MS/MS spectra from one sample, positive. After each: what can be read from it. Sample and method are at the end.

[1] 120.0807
+++ (> 30 %): [103.0540 [C8H7+ (loss of NH3)] / 120.0806 [precursor]]
++ (10–30 %): [93.0697 [C7H9+ (loss of HCN)]]
+ (≤ 10 %): [91.0541 [C7H7+ (loss of CH3N)]]
Interpretation: The ion is C8H10N+. (p = 1.00).

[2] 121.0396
+++ (> 30 %): [93.0446 [C5H5N2+ (loss of CO)] / 116.9661 / 121.0395 [precursor]]
++ (10–30 %): [66.0338 [C4H4N+ (loss of C2HNO)] / 80.9450 / 91.0542 / 95.0491 / 103.0538 / 105.0442]
+ (≤ 10 %): [65.0386 [C5H5+ (loss of CN2O)] / 93.0694 / 98.9554 / 115.9694]
Interpretation: The ion is C6H5N2O+. (p = 1.00).
Ranked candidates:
Urocanic acid, O=C(O)C=Cc1cnc[nH]1 as [M+H-H2O]+ (24%)
2-formylpyrrole-1-carbonitrile, N#Cn1cccc1C=O as [M+H]+ (4%)
not listed (72%)

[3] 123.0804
+++ (> 30 %): [67.0542 [C5H7+ (loss of C3H4O)] / 79.0543 [C6H7+ (loss of C2H4O)] / 81.0698 [C6H9+ (loss of C2H2O)] / 95.0854 [C7H11+ (loss of CO)] / 123.0803 [precursor]]
++ (10–30 %): [72.9372 / 95.0491 [C6H7O+ (loss of C2H4)] / 117.9659]
+ (≤ 10 %): [55.0181 [C3H3O+ (loss of C5H8)] / 70.0222 / 81.0332 [C5H5O+ (loss of C3H6)] / 81.9447 / 93.0695 [C7H9+ (loss of CH2O)] / 108.0570]
Interpretation: C8H11O+; most likely C8H10O as [M+H]+. No structure assigned. (p = 0.96).
Ranked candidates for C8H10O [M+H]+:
4-Ethylphenol, CCc1ccc(O)cc1 (14%)
1-Phenylethanol, CC(O)c1ccccc1 (7%)
2-Ethylphenol, CCc1ccccc1O (4%)
2-Methylbenzyl alcohol, Cc1ccccc1CO (3%)
not listed (72%)

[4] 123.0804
+++ (> 30 %): [79.0541 [C6H7+ (loss of C2H4O)] / 81.0336 [C5H5O+ (loss of C3H6)] / 81.0699 [C6H9+ (loss of C2H2O)] / 123.0805 [precursor]]
++ (10–30 %): [67.0545 [C5H7+ (loss of C3H4O)] / 72.9370 / 94.0411 [C6H6O+•] / 95.0491 [C6H7O+ (loss of C2H4)] / 95.0853 [C7H11+ (loss of CO)] / 117.9661]
+ (≤ 10 %): [57.0338 [C3H5O+ (loss of C5H6)] / 70.9063]
Interpretation: The ion is C8H11O+. (p = 1.00).

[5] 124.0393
+++ (> 30 %): [96.0443 [C5H6NO+ (loss of CO)] / 124.0392 [precursor]]
++ (10–30 %): [69.9899]
+ (≤ 10 %): [80.0494 [C5H6N+ (loss of CO2)] / 82.9418 / 118.9628]
Interpretation: C6H6NO2+; most likely C6H5NO2 as [M+H]+. No structure assigned. (p = 0.98).
Ranked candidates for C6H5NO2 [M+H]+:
Isonicotinic acid, O=C(O)c1ccncc1 (30%)
nicotinic acid, O=C(O)c1cccnc1 (21%)
2-Hydroxy-4-imino-2,5-cyclohexadienone, NC1=CC(=O)C(=O)C=C1 (4%)
not listed (45%)

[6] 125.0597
+++ (> 30 %): [79.0541 [C6H7+ (loss of CH2O2)] / 83.0490 [C5H7O+ (loss of C2H2O)] / 97.0648 [C6H9O+ (loss of CO)] / 125.0593 [precursor]]
++ (10–30 %): [69.0335 [C4H5O+ (loss of C3H4O)] / 69.9468 / 69.9570 / 70.0919 / 81.0698 [C6H9+ (loss of CO2)] / 82.0526 / 106.0731 / 107.0793]
+ (≤ 10 %): [55.9348 / 69.0700 [C5H9+ (loss of C2O2)] / 97.1358]
Interpretation: The ion is C7H9O2+. (p = 1.00).

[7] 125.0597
+++ (> 30 %): [69.0333 [C4H5O+ (loss of C3H4O)]]
++ (10–30 %): [58.0654 / 98.0964]
+ (≤ 10 %): [55.0544 [C4H7+ (loss of C3H2O2)] / 70.0651 / 79.0542 [C6H7+ (loss of CH2O2)] / 98.0599 / 125.0595 [precursor]]
Interpretation: The ion is C7H9O2+. (p = 0.98).

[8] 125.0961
+++ (> 30 %): [55.0546 [C4H7+ (loss of C4H6O)] / 79.0543 [C6H7+ (loss of C2H6O)] / 81.0699 [C6H9+ (loss of C2H4O)] / 125.0960 [precursor]]
++ (10–30 %): [69.0702 [C5H9+ (loss of C3H4O)] / 83.0491 [C5H7O+ (loss of C3H6)] / 97.1010 [C7H13+ (loss of CO)] / 116.9717]
+ (≤ 10 %): [55.9346 / 62.0526 / 67.0543 [C5H7+ (loss of C3H6O)] / 69.0335 [C4H5O+ (loss of C4H8)] / 83.0850 [C6H11+ (loss of C2H2O)] / 84.9597 / 97.0649 [C6H9O+ (loss of C2H4)] / 107.0793 / 107.0856 [C8H11+ (loss of H2O)] / 119.9625]
Interpretation: The ion is C8H13O+. (p = 1.00).

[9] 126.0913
+++ (> 30 %): [69.0335 [C4H5O+ (loss of C3H7N)] / 126.0912 [precursor]]
++ (10–30 %): [58.0653 [C3H8N+ (loss of C4H4O)] / 98.0963 [C6H12N+ (loss of CO)]]
+ (≤ 10 %): [98.0598 [C5H8NO+ (loss of C2H4)]]
Interpretation: The ion is C7H12NO+. (p = 1.00).

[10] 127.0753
+++ (> 30 %): [69.9991 / 70.0232 / 81.0699 [C6H9+ (loss of CH2O2)] / 85.0283 [C4H5O2+ (loss of C3H6)] / 111.0269]
++ (10–30 %): [79.0540 [C6H7+ (loss of CH4O2)] / 114.8921 / 116.9660]
+ (≤ 10 %): [85.0646 [C5H9O+ (loss of C2H2O)] / 95.0564 / 110.0430]
Interpretation: C7H11O2+; most likely C7H10O2 as [M+H]+. No structure assigned. (p = 0.96).
Ranked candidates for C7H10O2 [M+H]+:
1-Cyclohexene-1-carboxylic acid, O=C(O)C1=CCCCC1 (15%)
2-methylbicyclo[1.1.1]pentane-1-carboxylic acid, CC1C2CC1(C(=O)O)C2 (3%)
not listed (82%)

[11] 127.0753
+++ (> 30 %): [69.9275 / 81.0698 [C6H9+ (loss of CH2O2)] / 109.0647 [C7H9O+ (loss of H2O)]]
++ (10–30 %): [79.0544 [C6H7+ (loss of CH4O2)] / 85.0646 [C5H9O+ (loss of C2H2O)]]
+ (≤ 10 %): [60.0135 / 127.0743 [precursor]]
Interpretation: C7H11O2+; most likely C7H10O2 as [M+H]+. No structure assigned. (p = 0.93).
Ranked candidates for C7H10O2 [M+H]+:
CC1CC(C)C(=O)C1=O (30%)
1-Cyclohexene-1-carboxylic acid, O=C(O)C1=CCCCC1 (11%)
3,4-Dimethyl-1,2-cyclopentanedione, CC1CC(=O)C(=O)C1C (5%)
3-Methyl-1,2-cyclohexanedione, CC1CCCC(=O)C1=O (5%)
3,3-dimethylcyclopentane-1,2-dione, CC1(C)CCC(=O)C1=O (3%)
not listed (46%)

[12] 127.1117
+++ (> 30 %): [57.0701 [C4H9+ (loss of C4H6O)] / 71.0493 [C4H7O+ (loss of C4H8)] / 85.0649 [C5H9O+ (loss of C3H6)]]
++ (10–30 %): [72.9373 / 127.1119 [precursor]]
+ (≤ 10 %): [71.9295 / 111.0270 / 113.9645]
Interpretation: The ion is C8H15O+. (p = 1.00).
Ranked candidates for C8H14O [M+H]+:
6-Methyl-2-hepten-4-one, CC=CC(=O)CC(C)C (9%)
2-Octen-4-one, CC=CC(=O)CCCC (8%)
not listed (83%)
